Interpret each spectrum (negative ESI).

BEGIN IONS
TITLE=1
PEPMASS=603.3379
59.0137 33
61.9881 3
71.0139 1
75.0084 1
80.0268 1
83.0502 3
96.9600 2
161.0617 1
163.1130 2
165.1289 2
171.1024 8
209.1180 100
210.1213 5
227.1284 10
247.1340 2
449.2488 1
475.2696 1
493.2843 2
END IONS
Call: Unassigned. Collision energy 27.5.

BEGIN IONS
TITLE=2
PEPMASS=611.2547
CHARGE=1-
58.0057 2
59.0138 48 C2H3O2-
71.0138 27 C3H3O2-
72.9928 2
85.0292 7 C4H5O2-
89.0244 24 C3H5O3-
95.0136 2
99.0451 23 C5H7O2-
101.0243 15 C4H5O3-
113.0244 8 C5H5O3-
119.0350 6 C4H7O4-
189.1284 6 C13H17O-
207.1387 39 C13H19O2-
208.1414 2
251.1285 69 C14H19O4-
252.1319 3
300.0262 4
301.0318 2
302.0325 3
431.1916 82 C20H31O10-
432.1963 5
611.2538 100 C26H43O16- precursor
END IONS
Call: C26H43O16-; most likely C26H44O16 as [M-H]-. No structure assigned. Estimated probability 0.92. Collision energy 27.5.

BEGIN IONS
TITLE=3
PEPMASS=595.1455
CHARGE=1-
61.9883 6
96.9600 2
117.0346 16 C8H5O-
119.0501 6 C8H7O-
121.0295 50 C7H5O2-
145.0294 31 C9H5O2-
146.0330 2
151.0035 3
268.0373 31 C15H8O5-•
269.0451 100 C15H9O5-
270.0486 6
284.0319 2
285.0393 16
286.0431 16
287.0458 13
311.0568 2
375.2752 3
413.0872 16 C21H17O9-
431.0975 6 C21H19O10-
473.1083 44 C23H21O11-
474.1122 4
577.1345 12 C30H25O12- (loss of H2O)
END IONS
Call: C30H27O13-; most likely C30H28O13 as [M-H]-. No structure assigned. Estimated probability 0.91. Collision energy 27.5.

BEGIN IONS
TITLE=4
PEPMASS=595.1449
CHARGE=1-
57.0344 17 C3H5O-
61.9882 8
124.0164 8
125.0243 100 C6H5O3-
145.0293 7 C9H5O2-
151.0035 13
152.0114 15 C7H4O4-•
153.0193 8 C7H5O4-
175.0399 11 C10H7O3-
177.0191 8 C9H5O4-
178.9984 10
183.1022 6
205.1232 9
217.0499 11
225.1126 8
249.1128 10
259.0608 12 C14H11O5-
285.0399 32 C15H9O6-
303.0503 15 C15H11O7-
567.1500 18 C29H27O12- (loss of CO)
577.1276 7
595.1449 73 C30H27O13- precursor
END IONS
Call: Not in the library, but it fragments like Taxifolin 7-O-rhamnoside (CC1OC(Oc2cc(O)c3c(c2)OC(c2ccc(O)c(O)c2)C(O)C3=O)C(O)C(O)C1O) offset by +146.0368 = +C9H6O2. Likely C30H28O13, observed as [M-H]-. The formula is firmer than the structure. Collision energy 27.5.

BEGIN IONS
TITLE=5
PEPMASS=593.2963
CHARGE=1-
59.0137 5 C2H3O2-
61.9882 12
71.0137 4 C3H3O2-
85.0294 2
96.9601 1
101.0243 3
113.0245 2
117.0344 2
132.0216 18
133.0299 3
134.0372 20 C8H6O2-•
145.0295 1
149.0609 3
160.0164 87
161.0202 3
161.0444 2
175.0398 90 C10H7O3-
176.0432 3
193.0504 25 C10H9O4-
251.1133 2
359.2804 2
593.2958 100 C31H45O11- precursor
END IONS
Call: Ion formula C31H45O11-; adduct and structure open. Estimated probability 0.93. Collision energy 27.5.

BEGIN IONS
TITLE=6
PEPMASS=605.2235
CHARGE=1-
59.0137 12 C2H3O2-
61.9883 14
71.0137 12 C3H3O2-
96.9600 14
121.0295 17 C7H5O2-
134.0374 52 C8H6O2-•
147.0451 12 C9H7O2-
149.0609 15 C9H9O2-
160.0165 22
161.1336 9 C12H17-
175.0398 34 C10H7O3-
176.0479 29 C10H8O3-•
178.0274 10 C9H6O4-•
191.0713 40 C11H11O3-
193.0504 67 C10H9O4-
205.1231 15 C13H17O2-
207.0659 12 C11H11O4-
235.0608 100 C12H11O5-
265.0714 47 C13H13O6-
295.0819 58 C14H15O7-
329.1393 9 C19H21O5-
355.1028 18 C16H19O9-
END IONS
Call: Ion formula C30H37O13-; adduct and structure open. Estimated probability 0.98. Collision energy 27.5.

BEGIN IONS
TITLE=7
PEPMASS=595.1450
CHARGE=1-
57.0344 9 C3H5O-
59.0137 21
61.9883 9
83.0137 8 C4H3O2-
107.0137 8
125.0244 100 C6H5O3-
133.0296 9
145.0294 17 C9H5O2-
149.0242 14 C8H5O3-
151.0036 33
153.0193 22 C7H5O4-
175.0397 11 C10H7O3-
177.0191 25 C9H5O4-
178.9984 15
181.0141 9 C8H5O5-
199.0400 7 C12H7O3-
275.0558 20 C14H11O6-
285.0403 57 C15H9O6-
299.0551 8
303.0507 76 C15H11O7-
473.1082 8 C23H21O11-
595.1385 7
END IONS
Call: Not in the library, but it fragments like Taxifolin 7-O-rhamnoside (CC1OC(Oc2cc(O)c3c(c2)OC(c2ccc(O)c(O)c2)C(O)C3=O)C(O)C(O)C1O) offset by +146.0368 = +C9H6O2. That gives C30H28O13 ([M-H]-). Most simply a coumaroyl group added, position undetermined. The link is tentative. Collision energy 27.5.

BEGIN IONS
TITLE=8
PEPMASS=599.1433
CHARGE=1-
61.9882 2
79.9573 6
96.9600 100 HO4S-
151.0397 2
296.0683 1
311.0912 2
326.1155 2
437.0891 2
599.1434 50 C26H31O14S- precursor
END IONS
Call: C26H31O14S-; most likely C26H32O14S as [M-H]-. No structure assigned. Estimated probability 0.99. Collision energy 27.5.

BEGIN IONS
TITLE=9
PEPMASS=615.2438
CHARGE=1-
96.9601 10
122.0372 10
137.0243 19 C7H5O3-
145.0292 11 C9H5O2-
149.0240 19 C8H5O3-
150.0321 65 C8H6O3-•
160.0531 10 C10H8O2-•
163.0401 11 C9H7O3-
164.0481 10
165.0191 89 C8H5O4-
165.0555 59 C9H9O3-
175.0762 14 C11H11O2-
177.0553 13 C10H9O3-
179.0346 19 C9H7O4-
180.0425 54 C9H8O4-•
195.0659 100 C10H11O4-
225.0764 52 C11H13O5-
359.1494 41 C20H23O6-
389.1600 35 C21H25O7-
537.2123 87 C30H33O9- (loss of C2H6O3)
538.2153 12
585.2332 22 C31H37O11- (loss of CH2O)
END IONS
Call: C32H39O12-; most likely C32H40O12 as [M-H]-. No structure assigned. Estimated probability 0.99. Collision energy 27.5.

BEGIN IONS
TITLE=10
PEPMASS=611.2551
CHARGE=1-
58.0060 2
59.0138 61 C2H3O2-
71.0138 31 C3H3O2-
72.9931 3
85.0295 7 C4H5O2-
89.0244 29 C3H5O3-
95.0140 3
99.0451 24 C5H7O2-
101.0244 17 C4H5O3-
113.0244 9 C5H5O3-
119.0351 8 C4H7O4-
189.1285 7 C13H17O-
207.1388 40 C13H19O2-
251.1285 81 C14H19O4-
252.1324 5
285.0391 3
286.0437 4
287.0470 2
431.1916 100 C20H31O10-
432.1946 9
449.0962 4
611.2546 98 C26H43O16- precursor
END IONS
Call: C26H43O16-; most likely C26H44O16 as [M-H]-. No structure assigned. Estimated probability 0.92. Collision energy 27.5.

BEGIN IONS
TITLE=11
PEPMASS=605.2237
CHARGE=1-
59.0138 12 C2H3O2-
61.9883 76
71.0138 12 C3H3O2-
96.9601 39
134.0373 47 C8H6O2-•
135.0453 37 C8H7O2-
149.0608 12 C9H9O2-
151.0036 46
160.0164 22
175.0399 38 C10H7O3-
176.0476 26 C10H8O3-•
191.0712 42 C11H11O3-
193.0503 67 C10H9O4-
205.1234 18 C13H17O2-
207.0660 15 C11H11O4-
235.0609 100 C12H11O5-
249.1136 13 C14H17O4-
265.0714 46 C13H13O6-
287.0560 58 C15H11O6-
295.0820 58 C14H15O7-
355.1027 20 C16H19O9-
605.2182 12 C30H37O13- precursor
END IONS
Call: Ion formula C30H37O13-; adduct and structure open. Estimated probability 0.98. Collision energy 27.5.

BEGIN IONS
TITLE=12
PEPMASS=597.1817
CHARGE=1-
87.0087 24 C3H3O3-
111.0087 29 C5H3O3-
122.0373 11 C7H6O2-•
149.0242 19 C8H5O3-
150.0321 61 C8H6O3-•
151.0399 8 C8H7O3-
164.0477 11 C9H8O3-•
165.0555 70 C9H9O3-
179.0713 9 C10H11O3-
180.0426 5
181.0506 7 C9H9O4-
194.0582 5
195.0660 23 C10H11O4-
209.0814 6 C11H13O4-
249.0763 5 C13H13O5-
264.0640 11 C13H12O6-•
265.0716 5 C13H13O6-
337.0920 9 C16H17O8-
413.1236 6 C22H21O8-
461.1448 43 C23H25O10-
579.1707 9 C27H31O14- (loss of H2O)
597.1816 100 C27H33O15- precursor
END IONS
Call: Ion formula C27H33O15-; adduct and structure open. Estimated probability 0.95. Collision energy 27.5.

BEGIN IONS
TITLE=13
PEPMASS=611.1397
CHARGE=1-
57.0345 7 C3H5O-
83.0138 6 C4H3O2-
107.0139 7
125.0244 100 C6H5O3-
145.0296 5
149.0244 13 C8H5O3-
151.0036 29
153.0192 37 C7H5O4-
175.0398 13 C10H7O3-
177.0191 20 C9H5O4-
178.9984 20
199.0401 7 C12H7O3-
217.0503 8 C12H9O4-
241.0506 6 C14H9O4-
275.0558 18 C14H11O6-
285.0401 61 C15H9O6-
299.0558 6 C16H11O6-
303.0506 85 C15H11O7-
304.0540 5
461.1081 7 C22H21O11-
487.0863 6
593.1297 7 C30H25O13- (loss of H2O)
END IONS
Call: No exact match. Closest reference: Taxifolin 7-glucoside, O=C1c2c(O)cc(OC3OC(CO)C(O)C(O)C3O)cc2OC(c2ccc(O)c(O)c2)C1O ([M-H]- 465.1038), shifted by +146.0368 (+C9H6O2). That gives C30H28O14 ([M-H]-). Collision energy 27.5.

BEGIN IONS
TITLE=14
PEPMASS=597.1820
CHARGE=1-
71.0139 6 C3H3O2-
87.0087 22 C3H3O3-
111.0087 12 C5H3O3-
122.0373 9
123.0089 6
149.0244 22 C8H5O3-
150.0322 69 C8H6O3-•
164.0474 9 C9H8O3-•
165.0555 86 C9H9O3-
179.0713 7 C10H11O3-
180.0426 6
181.0509 6 C9H9O4-
191.0356 5 C10H7O4-
194.0582 6
195.0660 33 C10H11O4-
277.0713 11 C14H13O6-
337.0923 26 C16H17O8-
369.1332 8
461.1447 24 C23H25O10-
533.1686 8 C26H29O12- (loss of CH2O2 + H2O)
579.1716 17 C27H31O14- (loss of H2O)
597.1822 100 C27H33O15- precursor
END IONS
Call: Ion formula C27H33O15-; adduct and structure open. Estimated probability 0.95. Collision energy 27.5.

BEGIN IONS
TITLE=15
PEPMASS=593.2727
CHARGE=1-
59.0137 1
78.9590 68 O3P-
96.9695 11 H2O4P-
150.9800 1
152.9958 88 C3H6O5P-
153.9990 1
171.0059 2
223.0011 9 C6H8O7P-
241.0119 22 C6H10O8P-
259.0209 1
277.2169 42 C18H29O2-
278.2202 4
315.0485 13 C9H16O10P-
333.0612 1
593.2725 100 C27H46O12P- precursor
END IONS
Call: Fragments are those of a lysophosphatidylinositol. Mass fits LPI 18:3, C27H47O12P, as [M-H]-. Collision energy 27.5.

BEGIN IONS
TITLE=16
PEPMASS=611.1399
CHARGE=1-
61.9883 28
65.0032 12 C4HO-
83.0138 6 C4H3O2-
107.0138 17
119.0501 6 C8H7O-
125.0242 18 C6H5O3-
135.0451 10 C8H7O2-
145.0293 13 C9H5O2-
150.0322 4
151.0036 76
151.0399 100 C8H7O3-
161.0242 7 C9H5O3-
163.0400 5 C9H7O3-
177.0191 14 C9H5O4-
287.0553 4 C15H11O6-
303.0506 17 C15H11O7-
313.0925 14 C14H17O8-
323.0767 5 C15H15O8-
459.1291 29 C23H23O10-
465.1027 7 C21H21O12-
485.1077 11 C24H21O11-
611.1392 40 C30H27O14- precursor
END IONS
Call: Ion formula C30H27O14-; adduct and structure open. Estimated probability 1.00. Collision energy 27.5.

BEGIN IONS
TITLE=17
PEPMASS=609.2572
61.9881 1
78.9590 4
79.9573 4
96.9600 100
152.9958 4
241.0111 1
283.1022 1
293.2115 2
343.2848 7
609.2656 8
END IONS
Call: Unassigned. Collision energy 27.5.

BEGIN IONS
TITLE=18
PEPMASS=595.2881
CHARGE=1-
69.9361 3
78.9589 58 O3P-
96.9695 10 H2O4P-
150.9797 1
152.9957 83 C3H6O5P-
171.0062 2
223.0013 10 C6H8O7P-
241.0116 21 C6H10O8P-
259.0218 1
279.2325 60 C18H31O2-
280.2356 4
315.0479 13 C9H16O10P-
595.2880 100 C27H48O12P- precursor
END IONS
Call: Lipid: LPI 18:2 (C27H49O12P, [M-H]-). Collision energy 27.5.

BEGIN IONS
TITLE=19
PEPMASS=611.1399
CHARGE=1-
57.0344 16 C3H5O-
83.0138 8 C4H3O2-
107.0138 10
125.0243 81 C6H5O3-
137.0242 14 C7H5O3-
151.0036 32
152.0114 8
153.0191 16 C7H5O4-
165.0191 17 C8H5O4-
167.0348 13 C8H7O4-
178.9984 34
191.0347 13 C10H7O4-
193.0139 100 C9H5O5-
233.0449 9 C12H9O5-
255.0297 14
275.0561 11 C14H11O6-
283.0244 48
301.0351 11 C15H9O7-
485.1083 28 C24H21O11-
583.1440 8
593.1292 55 C30H25O13- (loss of H2O)
611.1397 53 C30H27O14- precursor
END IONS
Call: C30H27O14-; most likely C30H28O14 as [M-H]-. No structure assigned. Estimated probability 0.99. Collision energy 27.5.

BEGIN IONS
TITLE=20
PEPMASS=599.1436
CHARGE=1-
59.0137 3
61.9883 1
71.0137 2
79.9573 8
89.0244 2
96.9600 100 HO4S-
101.0242 1
113.0245 1
345.1546 1
539.3427 3
599.1431 56 C26H31O14S- precursor
END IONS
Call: C26H31O14S-; most likely C26H32O14S as [M-H]-. No structure assigned. Estimated probability 0.99. Collision energy 27.5.

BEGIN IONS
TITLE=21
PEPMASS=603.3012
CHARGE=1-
59.0137 42 C2H3O2-
61.9883 17
71.0137 10 C3H3O2-
83.0137 5 C4H3O2-
89.0243 10 C3H5O3-
96.9600 7
97.0658 5 C6H9O-
101.0244 11 C4H5O3-
113.0237 5 C5H5O3-
125.0971 5 C8H13O-
161.0456 5 C6H9O5-
163.1120 8
185.1182 10 C10H17O3-
191.1439 9 C13H19O-
209.1183 37 C12H17O3-
245.1902 16
253.0928 39 C9H17O8-
263.2012 7 C17H27O2-
289.1806 100 C18H25O3-
290.1836 6
307.1913 91 C18H27O4-
308.1958 7
END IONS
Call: Ion formula C29H47O13-; adduct and structure open. Estimated probability 0.95. Collision energy 27.5.

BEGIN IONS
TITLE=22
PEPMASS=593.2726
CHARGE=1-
59.0138 2
61.9883 1
78.9589 61 O3P-
96.9695 14 H2O4P-
152.9957 54 C3H6O5P-
153.9995 1
209.1185 3 C12H17O3-
223.0007 3
241.0116 28 C6H10O8P-
242.0154 1
259.0221 1
277.2168 47 C18H29O2-
278.2207 4
315.0482 9 C9H16O10P-
413.2104 6 C21H34O6P-
414.2122 1
593.2723 100 C27H46O12P- precursor
END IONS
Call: lysophosphatidylinositol; LPI 18:3; C27H47O12P; [M-H]-. The chain is known only by its carbons and double bonds. Collision energy 27.5.

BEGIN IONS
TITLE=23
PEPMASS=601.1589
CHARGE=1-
61.9883 3
79.9573 31
80.9651 1
95.9522 11
96.9600 100 HO4S-
110.9757 5 CH3O4S-
141.9574 1
149.9990 1
271.0282 1
409.0954 2
423.0745 2
424.0818 1
437.0896 3
438.0963 2
439.1064 8 C20H23O9S-
601.1587 94 C26H33O14S- precursor
END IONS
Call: C26H33O14S-; most likely C26H34O14S as [M-H]-. No structure assigned. Estimated probability 0.99. Collision energy 27.5.
Ranked candidates for C26H34O14S [M-H]-: COc1cc(C2OCC(Cc3ccc(OC4OC(CO)C(O)C(O)C4O)c(OC)c3)C2COS(=O)(=O)O)ccc1O (in silico), p=0.10; COc1cc(C2Oc3c(OC)cc(CCCOS(=O)(=O)O)cc3C2CO)ccc1OC1OC(CO)C(O)C(O)C1O (in silico), p=0.04; not listed, p=0.86

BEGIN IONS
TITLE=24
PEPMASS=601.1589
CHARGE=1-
61.9882 2
79.9573 48
95.9523 16
96.9601 88 HO4S-
98.9558 2
110.9758 7 CH3O4S-
136.0165 2
137.0243 2
141.9576 2
149.9991 2
151.0400 4 C8H7O3-
244.0856 2
259.0292 1
343.1183 1
409.0967 2
423.0745 2
424.0819 1
437.0903 3
438.0974 2
439.1066 12 C20H23O9S-
513.1861 1
601.1586 100 C26H33O14S- precursor
END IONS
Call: C26H33O14S-; most likely C26H34O14S as [M-H]-. No structure assigned. Estimated probability 0.97. Collision energy 27.5.
Ranked candidates for C26H34O14S [M-H]-: COc1cc(C2OCC(Cc3ccc(OC4OC(CO)C(O)C(O)C4O)c(OC)c3)C2COS(=O)(=O)O)ccc1O (in silico), p=0.10; COc1cc(C2Oc3c(OC)cc(CCCOS(=O)(=O)O)cc3C2CO)ccc1OC1OC(CO)C(O)C(O)C1O (in silico), p=0.04; not listed, p=0.86

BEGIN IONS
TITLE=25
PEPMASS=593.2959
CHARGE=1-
59.0137 7 C2H3O2-
61.9882 16
71.0137 6 C3H3O2-
85.0295 3
96.9601 4
101.0242 4 C4H5O3-
113.0243 2
125.0243 3
132.0215 16
133.0291 3
134.0373 22 C8H6O2-•
145.0294 2
149.0606 3
160.0164 75
161.0200 3
175.0398 84 C10H7O3-
176.0435 4
193.0504 23 C10H9O4-
251.1131 5 C10H19O7-
359.2792 9
395.2430 9 C22H35O6-
593.2960 100 C31H45O11- precursor
END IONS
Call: Ion formula C31H45O11-; adduct and structure open. Estimated probability 0.93. Collision energy 27.5.

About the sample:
Source given for the study: Salix chienii
MS platform: Q Exactive
Project: Reference metabolome of Salix chienii, several tissues, redundant spectra removed
